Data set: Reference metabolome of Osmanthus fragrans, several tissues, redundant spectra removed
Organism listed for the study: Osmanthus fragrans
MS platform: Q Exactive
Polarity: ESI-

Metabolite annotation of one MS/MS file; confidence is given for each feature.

{"spectrum": 1, "parentMz": 183.1023, "charge": "1-", "collisionEnergy": 27.5, "peaks": [[57.034, 34, "C3H5O- loss of C7H10O2"], [69.034, 100, "C4H5O- loss of C6H10O2"], [71.050, 34, "C4H7O- loss of C6H8O2"], [83.050, 5, "C5H7O- loss of C5H8O2"], [85.066, 5, "C5H9O- loss of C5H6O2"], [111.081, 26, "C7H11O- loss of C3H4O2"], [113.060, 9, "C6H9O2- loss of C4H6O"], [123.082, 9, "C8H11O- loss of C2H4O2"], [139.113, 52, "C9H15O- loss of CO2"], [183.102, 63, "precursor"]]}
Call: Composition C10H15O3-; not identified further. (p = 1.00)

{"spectrum": 2, "parentMz": 185.1180, "charge": "1-", "collisionEnergy": 27.5, "peaks": [[69.034, 5, "C4H5O- loss of C6H12O2"], [71.050, 1, "C4H7O- loss of C6H10O2"], [125.024, 1], [139.113, 9, "C9H15O- loss of CH2O2"], [185.118, 100, "precursor"]]}
Call: Composition C10H17O3-; not identified further. (p = 0.96)

{"spectrum": 3, "parentMz": 185.1180, "charge": "1-", "collisionEnergy": 27.5, "peaks": [[69.035, 4, "C4H5O- loss of C6H12O2"], [71.050, 1, "C4H7O- loss of C6H10O2"], [125.024, 2], [139.113, 8, "C9H15O- loss of CH2O2"], [141.092, 1, "C8H13O2- loss of C2H4O"], [185.118, 100, "precursor"]]}
Call: Composition C10H17O3-; not identified further. (p = 0.96)

{"spectrum": 4, "parentMz": 185.1181, "charge": "1-", "collisionEnergy": 27.5, "peaks": [[69.035, 5, "C4H5O- loss of C6H12O2"], [125.024, 2], [139.113, 8, "C9H15O- loss of CH2O2"], [141.092, 1, "C8H13O2- loss of C2H4O"], [185.118, 100, "precursor"]]}
Call: Composition C10H17O3-; not identified further. (p = 0.96)

{"spectrum": 5, "parentMz": 185.1181, "charge": "1-", "collisionEnergy": 27.5, "peaks": [[59.014, 42, "C2H3O2- loss of C8H14O"], [69.034, 7, "C4H5O- loss of C6H12O2"], [71.014, 5, "C3H3O2- loss of C7H14O"], [71.050, 9, "C4H7O- loss of C6H10O2"], [92.998, 3], [95.050, 12, "C6H7O- loss of C4H10O2"], [97.066, 5, "C6H9O- loss of C4H8O2"], [111.081, 23, "C7H11O- loss of C3H6O2"], [115.040, 100, "C5H7O3- loss of C5H10"], [123.082, 4, "C8H11O- loss of C2H6O2"], [125.024, 12], [141.092, 5, "C8H13O2- loss of C2H4O"], [167.108, 19, "C10H15O2- loss of H2O"], [185.118, 97, "precursor"]]}
Call: Composition C10H17O3-; not identified further. (p = 1.00)

{"spectrum": 6, "parentMz": 187.1126, "charge": "1-", "collisionEnergy": 27.5, "peaks": [[57.034, 6, "C3H5O- loss of C10H10"], [59.014, 3], [69.035, 4, "C4H5O- loss of C9H10"], [79.055, 11, "C6H7- loss of C7H8O"], [81.034, 18, "C5H5O- loss of C8H10"], [87.045, 9], [95.050, 4, "C6H7O- loss of C7H8"], [105.071, 6, "C8H9- loss of C5H6O"], [106.042, 12, "C7H6O-•"], [107.050, 14, "C7H7O- loss of C6H8"], [125.097, 13], [132.058, 5, "C9H8O-•"], [141.868, 11], [145.102, 7, "C11H13- loss of C2H2O"], [157.066, 5, "C11H9O- loss of C2H6"], [159.118, 19, "C12H15- loss of CO"], [169.102, 3], [171.082, 4, "C12H11O- loss of CH4"], [172.089, 7, "C12H12O-•"], [185.097, 5], [185.117, 4], [187.113, 100, "precursor"]]}
Call: Tentative composition C13H15O-. (p = 0.88)

{"spectrum": 7, "parentMz": 187.1337, "charge": "1-", "collisionEnergy": 27.5, "peaks": [[57.034, 20, "C3H5O- loss of C7H14O2"], [71.050, 10, "C4H7O- loss of C6H12O2"], [84.022, 5], [87.045, 4, "C4H7O2- loss of C6H12O"], [113.097, 4], [125.097, 3], [141.128, 96, "C9H17O- loss of CH2O2"], [142.132, 4], [151.113, 10, "C10H15O- loss of 2 H2O"], [169.123, 36, "C10H17O2- loss of H2O"], [185.118, 12], [187.134, 100, "precursor"]]}
Call: Composition C10H19O3-; not identified further. (p = 1.00)

{"spectrum": 8, "parentMz": 187.1337, "charge": "1-", "collisionEnergy": 27.5, "peaks": [[57.034, 61, "C3H5O- loss of C7H14O2"], [69.034, 45, "C4H5O- loss of C6H14O2"], [71.050, 29, "C4H7O- loss of C6H12O2"], [71.058, 5], [81.071, 51, "C6H9- loss of C4H10O3"], [83.050, 12, "C5H7O- loss of C5H12O2"], [87.045, 100, "C4H7O2- loss of C6H12O"], [97.066, 9, "C6H9O- loss of C4H10O2"], [99.045, 19, "C5H7O2- loss of C5H12O"], [101.061, 33, "C5H9O2- loss of C5H10O"], [109.066, 8, "C7H9O- loss of C3H10O2"], [111.081, 5, "C7H11O- loss of C3H8O2"], [115.076, 22, "C6H11O2- loss of C4H8O"], [127.076, 5, "C7H11O2- loss of C3H8O"], [141.093, 5, "C8H13O2- loss of C2H6O"], [153.092, 10, "C9H13O2- loss of CH6O"], [171.102, 3], [185.118, 45], [187.134, 93, "precursor"]]}
Call: Composition C10H19O3-; not identified further. (p = 0.90)

{"spectrum": 9, "parentMz": 191.0348, "charge": "1-", "collisionEnergy": 27.5, "peaks": [[59.014, 6, "C2H3O2- loss of C8H4O2"], [85.029, 5], [111.009, 4, "C5H3O3- loss of C5H4O"], [121.029, 100, "C7H5O2- loss of C3H2O2"], [147.045, 7, "C9H7O2- loss of CO2"], [191.035, 9, "precursor"]]}
Call: Composition C10H7O4-; not identified further. (p = 1.00)

{"spectrum": 10, "parentMz": 191.0558, "charge": "1-", "collisionEnergy": 27.5, "peaks": [[59.014, 3, "C2H3O2- acetate or sugar cross-ring ion"], [67.019, 1, "C4H3O- loss of C3H8O5"], [71.014, 2, "C3H3O2- loss of C4H8O4"], [73.030, 1, "C3H5O2- loss of C4H6O4"], [81.034, 1, "C5H5O- loss of C2H6O5"], [83.050, 1, "C5H7O- loss of C2H4O5"], [85.029, 23, "C4H5O2- loss of C3H6O4"], [87.009, 5, "C3H3O3- loss of C4H8O3"], [93.034, 7, "C6H5O- loss of CH6O5"], [99.045, 1, "C5H7O2- loss of C2H4O4"], [109.029, 2, "C6H5O2- loss of CH6O4"], [111.045, 2, "C6H7O2- loss of CH4O4"], [127.040, 5, "C6H7O3- loss of CH2O2 + H2O"], [171.030, 1], [173.045, 2, "C7H9O5- loss of H2O"], [191.056, 100, "precursor"]]}
Call: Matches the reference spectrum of Quinic acid. Formula C7H12O6, ion [M-H]-, structure O=C(O)C1(O)CC(O)C(O)C(O)C1. Class: Organooxygen compounds.

{"spectrum": 11, "parentMz": 191.0559, "charge": "1-", "collisionEnergy": 27.5, "peaks": [[59.014, 2, "C2H3O2- acetate or sugar cross-ring ion"], [69.035, 1, "C4H5O- loss of C3H6O5"], [71.014, 2, "C3H3O2- loss of C4H8O4"], [73.029, 1, "C3H5O2- loss of C4H6O4"], [81.034, 1, "C5H5O- loss of C2H6O5"], [83.050, 1, "C5H7O- loss of C2H4O5"], [85.029, 17, "C4H5O2- loss of C3H6O4"], [87.009, 4, "C3H3O3- loss of C4H8O3"], [93.034, 6, "C6H5O- loss of CH6O5"], [99.045, 1, "C5H7O2- loss of C2H4O4"], [109.030, 1, "C6H5O2- loss of CH6O4"], [111.045, 1, "C6H7O2- loss of CH4O4"], [127.040, 4, "C6H7O3- loss of CH2O2 + H2O"], [171.030, 1], [173.045, 2, "C7H9O5- loss of H2O"], [191.056, 100, "precursor"]]}
Call: Level 2: Quinic acid | C7H12O6 | [M-H]- | O=C(O)C1(O)CC(O)C(O)C(O)C1. Class: Organooxygen compounds.

{"spectrum": 12, "parentMz": 197.0816, "charge": "1-", "collisionEnergy": 27.5, "peaks": [[153.092, 100, "C9H13O2- loss of CO2"], [154.095, 3], [197.082, 23, "precursor"]]}
Call: Composition C10H13O4-; not identified further. (p = 1.00)

{"spectrum": 13, "parentMz": 199.0972, "charge": "1-", "collisionEnergy": 27.5, "peaks": [[59.014, 4], [83.050, 15, "C5H7O- loss of C5H8O3"], [137.097, 28, "C9H13O- loss of CH2O3"], [155.108, 100, "C9H15O2- loss of CO2"], [181.087, 13, "C10H13O3- loss of H2O"], [199.097, 75, "precursor"]]}
Call: Composition C10H15O4-; not identified further. (p = 1.00)

{"spectrum": 14, "parentMz": 199.0973, "charge": "1-", "collisionEnergy": 27.5, "peaks": [[137.097, 8, "C9H13O- loss of CH2O3"], [155.108, 100, "C9H15O2- loss of CO2"], [199.097, 8, "precursor"]]}
Call: Composition C10H15O4-; not identified further. (p = 1.00)

{"spectrum": 15, "parentMz": 200.0562, "charge": "1-", "collisionEnergy": 27.5, "peaks": [[59.014, 16, "C2H3O2- loss of C6H7NO3"], [72.993, 4, "C2HO3- loss of C6H9NO2"], [84.046, 6, "C4H6NO- loss of C4H4O4"], [88.040, 5, "C3H6NO2- loss of C5H4O3"], [95.050, 13, "C6H7O- loss of C2H3NO4"], [98.025, 16, "C4H4NO2- loss of C4H6O3"], [110.025, 22, "C5H4NO2- loss of C3H6O3"], [110.061, 5, "C6H8NO- loss of C2H2O4"], [111.045, 4, "C6H7O2- loss of C2H3NO3"], [112.040, 10, "C5H6NO2- loss of C3H4O3"], [112.077, 8, "C6H10NO- loss of C2O4"], [113.061, 7, "C6H9O2- loss of C2HNO3"], [124.040, 4, "C6H6NO2- loss of C2H4O3"], [126.056, 4, "C6H8NO2- loss of C2H2O3"], [136.040, 9, "C7H6NO2- loss of CH2O2 + H2O"], [138.056, 15, "C7H8NO2- loss of CH2O3"], [154.051, 26, "C7H8NO3- loss of CH2O2"], [155.035, 6, "C7H7O4- loss of CH3NO"], [156.066, 25, "C7H10NO3- loss of CO2"], [157.050, 4, "C7H9O4- loss of HNCO"], [182.046, 34, "C8H8NO4- loss of H2O"], [200.056, 100, "precursor"]]}
Call: Composition C8H10NO5-; not identified further. (p = 0.99)

{"spectrum": 16, "parentMz": 203.1075, "charge": "1-", "collisionEnergy": 27.5, "peaks": [[57.034, 8, "C3H5O- loss of C10H10O"], [59.014, 32, "C2H3O2- loss of C11H12"], [69.034, 5, "C4H5O- loss of C9H10O"], [71.014, 8, "C3H3O2- loss of C10H12"], [71.050, 4, "C4H7O- loss of C9H8O"], [73.029, 19, "C3H5O2- loss of C10H10"], [79.055, 11, "C6H7- loss of C7H8O2"], [87.045, 7, "C4H7O2- loss of C9H8"], [97.029, 8, "C5H5O2- loss of C8H10"], [97.066, 7, "C6H9O- loss of C7H6O"], [103.920, 5], [109.066, 11, "C7H9O- loss of C6H6O"], [111.045, 4, "C6H7O2- loss of C7H8"], [127.076, 8, "C7H11O2- loss of C6H4"], [129.071, 11, "C10H9- loss of C3H6O2"], [133.102, 5, "C10H13- loss of C3H2O2"], [143.086, 18, "C11H11- loss of C2H4O2"], [157.102, 8, "C12H13- loss of CH2O2"], [159.118, 100, "C12H15- loss of CO2"], [160.121, 6], [175.076, 4, "C11H11O2- loss of C2H4"], [203.107, 73, "precursor"]]}
Call: Composition C13H15O2-; not identified further. (p = 0.93)

{"spectrum": 17, "parentMz": 203.1075, "charge": "1-", "collisionEnergy": 27.5, "peaks": [[59.014, 50, "C2H3O2- loss of C11H12"], [61.988, 11], [71.014, 5, "C3H3O2- loss of C10H12"], [71.050, 5, "C4H7O- loss of C9H8O"], [73.029, 9, "C3H5O2- loss of C10H10"], [79.055, 13, "C6H7- loss of C7H8O2"], [87.045, 5, "C4H7O2- loss of C9H8"], [91.055, 4, "C7H7- loss of C6H8O2"], [97.066, 5, "C6H9O- loss of C7H6O"], [103.920, 4], [104.977, 9], [109.066, 5, "C7H9O- loss of C6H6O"], [111.045, 3], [127.076, 4], [129.071, 18, "C10H9- loss of C3H6O2"], [131.050, 3], [143.087, 9, "C11H11- loss of C2H4O2"], [157.102, 7, "C12H13- loss of CH2O2"], [159.118, 100, "C12H15- loss of CO2"], [203.108, 35, "precursor"]]}
Call: Composition C13H15O2-; not identified further. (p = 0.93)

{"spectrum": 18, "parentMz": 203.1075, "charge": "1-", "collisionEnergy": 27.5, "peaks": [[57.034, 6, "C3H5O- loss of C10H10O"], [59.014, 24, "C2H3O2- loss of C11H12"], [69.034, 5, "C4H5O- loss of C9H10O"], [71.014, 5, "C3H3O2- loss of C10H12"], [71.050, 4, "C4H7O- loss of C9H8O"], [73.029, 15, "C3H5O2- loss of C10H10"], [79.055, 8, "C6H7- loss of C7H8O2"], [87.045, 6, "C4H7O2- loss of C9H8"], [91.055, 4], [97.066, 8, "C6H9O- loss of C7H6O"], [104.978, 3], [109.066, 9, "C7H9O- loss of C6H6O"], [127.076, 9, "C7H11O2- loss of C6H4"], [129.071, 17, "C10H9- loss of C3H6O2"], [133.102, 3], [143.086, 12, "C11H11- loss of C2H4O2"], [157.102, 4], [159.118, 100, "C12H15- loss of CO2"], [160.121, 5], [203.107, 27, "precursor"]]}
Call: Composition C13H15O2-; not identified further. (p = 0.93)

{"spectrum": 19, "parentMz": 203.1075, "charge": "1-", "collisionEnergy": 27.5, "peaks": [[57.034, 6, "C3H5O- loss of C10H10O"], [59.014, 19, "C2H3O2- loss of C11H12"], [69.034, 4], [71.014, 8, "C3H3O2- loss of C10H12"], [71.050, 4, "C4H7O- loss of C9H8O"], [73.029, 16, "C3H5O2- loss of C10H10"], [79.055, 10, "C6H7- loss of C7H8O2"], [87.045, 5, "C4H7O2- loss of C9H8"], [97.029, 10, "C5H5O2- loss of C8H10"], [97.066, 6, "C6H9O- loss of C7H6O"], [109.066, 11, "C7H9O- loss of C6H6O"], [111.045, 4], [127.076, 9, "C7H11O2- loss of C6H4"], [129.071, 9, "C10H9- loss of C3H6O2"], [133.102, 4], [143.086, 19, "C11H11- loss of C2H4O2"], [157.102, 8, "C12H13- loss of CH2O2"], [159.118, 100, "C12H15- loss of CO2"], [160.121, 4], [175.076, 5], [185.096, 3], [203.107, 82, "precursor"]]}
Call: Composition C13H15O2-; not identified further. (p = 0.93)

{"spectrum": 20, "parentMz": 203.1075, "charge": "1-", "collisionEnergy": 27.5, "peaks": [[57.034, 4], [59.014, 16, "C2H3O2- loss of C11H12"], [71.014, 5, "C3H3O2- loss of C10H12"], [73.029, 15, "C3H5O2- loss of C10H10"], [79.055, 8, "C6H7- loss of C7H8O2"], [87.045, 4], [97.029, 10, "C5H5O2- loss of C8H10"], [97.066, 5, "C6H9O- loss of C7H6O"], [109.066, 5, "C7H9O- loss of C6H6O"], [115.077, 3], [127.076, 5, "C7H11O2- loss of C6H4"], [129.071, 12, "C10H9- loss of C3H6O2"], [133.102, 4, "C10H13- loss of C3H2O2"], [143.086, 17, "C11H11- loss of C2H4O2"], [157.102, 8, "C12H13- loss of CH2O2"], [159.118, 100, "C12H15- loss of CO2"], [160.122, 5], [175.076, 4, "C11H11O2- loss of C2H4"], [203.108, 75, "precursor"]]}
Call: Composition C13H15O2-; not identified further. (p = 0.93)
